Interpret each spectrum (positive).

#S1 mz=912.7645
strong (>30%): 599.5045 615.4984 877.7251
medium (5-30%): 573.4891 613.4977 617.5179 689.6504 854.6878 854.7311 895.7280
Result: The ion is C57H102NO7+. tR 9.0 min.
Annotated peaks: 877.7251 C57H97O6+ loss of H2O + NH3 | 854.7311 C55H98O6+• | 854.6878 C53H92NO7+ loss of C4H10 | 615.4984 C39H67O5+ | 599.5045 C39H67O4+ | 573.4891 C37H65O4+

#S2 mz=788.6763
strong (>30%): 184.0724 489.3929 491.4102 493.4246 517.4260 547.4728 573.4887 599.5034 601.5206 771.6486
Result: Level 4: C49H90NO6+. tR 9.4 min.
Annotated peaks: 771.6486 C49H87O6+ loss of NH3 | 601.5206 C39H69O4+ | 599.5034 C39H67O4+ | 573.4887 C37H65O4+ | 547.4728 C35H63O4+ | 517.4260 C33H57O4+ | 493.4246 C31H57O4+ | 491.4102 C31H55O4+ | 489.3929 C31H53O4+ | 184.0724 C9H12O4+•

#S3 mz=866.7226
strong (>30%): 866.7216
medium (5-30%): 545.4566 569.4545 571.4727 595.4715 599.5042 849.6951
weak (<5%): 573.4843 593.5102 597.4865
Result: The ion is C55H96NO6+. Likely class: Glycerolipids. tR 9.7 min.
Annotated peaks: 866.7216 C55H96NO6+ precursor | 849.6951 C55H93O6+ loss of NH3 | 599.5042 C39H67O4+ | 597.4865 C39H65O4+ | 595.4715 C39H63O4+ | 593.5102 C37H69O5+ | 573.4843 C37H65O4+ | 571.4727 C37H63O4+ | 569.4545 C37H61O4+ | 545.4566 C35H61O4+

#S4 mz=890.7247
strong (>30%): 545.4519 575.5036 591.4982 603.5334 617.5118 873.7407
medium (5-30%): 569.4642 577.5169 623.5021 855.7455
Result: The ion is C57H96NO6+. Likely class: Glycerolipids. tR 9.7 min.
Annotated peaks: 623.5021 C41H67O4+ | 617.5118 C39H69O5+ | 603.5334 C39H71O4+ | 591.4982 C37H67O5+ | 577.5169 C37H69O4+ | 575.5036 C37H67O4+

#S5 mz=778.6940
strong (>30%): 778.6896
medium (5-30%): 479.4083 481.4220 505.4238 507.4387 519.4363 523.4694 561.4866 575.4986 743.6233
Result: The ion is C48H92NO6+. tR 9.7 min.
Annotated peaks: 778.6896 C48H92NO6+ precursor | 561.4866 C36H65O4+ | 523.4694 C33H63O4+ | 507.4387 C32H59O4+ | 505.4238 C32H57O4+ | 481.4220 C30H57O4+ | 479.4083 C30H55O4+

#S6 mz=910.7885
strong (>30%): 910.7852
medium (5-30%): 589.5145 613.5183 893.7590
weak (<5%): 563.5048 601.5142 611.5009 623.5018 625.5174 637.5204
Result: The ion is C58H104NO6+. Likely class: Glycerolipids. tR 10.2 min.
Annotated peaks: 910.7852 C58H104NO6+ precursor | 893.7590 C58H101O6+ loss of NH3 | 637.5204 C42H69O4+ | 625.5174 C41H69O4+ | 623.5018 C41H67O4+ | 613.5183 C40H69O4+ | 611.5009 C40H67O4+ | 589.5145 C38H69O4+

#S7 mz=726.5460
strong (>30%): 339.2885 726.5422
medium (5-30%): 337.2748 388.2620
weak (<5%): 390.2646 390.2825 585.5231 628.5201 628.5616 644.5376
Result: The ion is C41H77NO7P+. Likely class: Glycerophospholipids. tR 10.6 min.
Annotated peaks: 726.5422 C41H77NO7P+ precursor | 644.5376 C37H75NO5P+ loss of C4H2O2 | 585.5231 C39H69O3+ | 339.2885 C21H39O3+ | 337.2748 C21H37O3+

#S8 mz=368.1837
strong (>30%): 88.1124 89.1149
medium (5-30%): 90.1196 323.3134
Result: No confident match or formula. tR 11.1 min.

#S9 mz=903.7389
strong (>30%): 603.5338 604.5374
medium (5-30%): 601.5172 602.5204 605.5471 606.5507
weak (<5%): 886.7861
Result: Best ion formula, uncertain: C57H100NaO6+. tR 11.2 min.

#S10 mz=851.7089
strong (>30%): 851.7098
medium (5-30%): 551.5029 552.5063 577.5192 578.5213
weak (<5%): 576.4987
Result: Best ion formula, uncertain: C53H96NaO6+. tR 12.0 min.
Annotated peaks: 851.7098 C53H96NaO6+ precursor | 577.5192 C37H69O4+

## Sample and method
This injection: run type: pooled QC
Study: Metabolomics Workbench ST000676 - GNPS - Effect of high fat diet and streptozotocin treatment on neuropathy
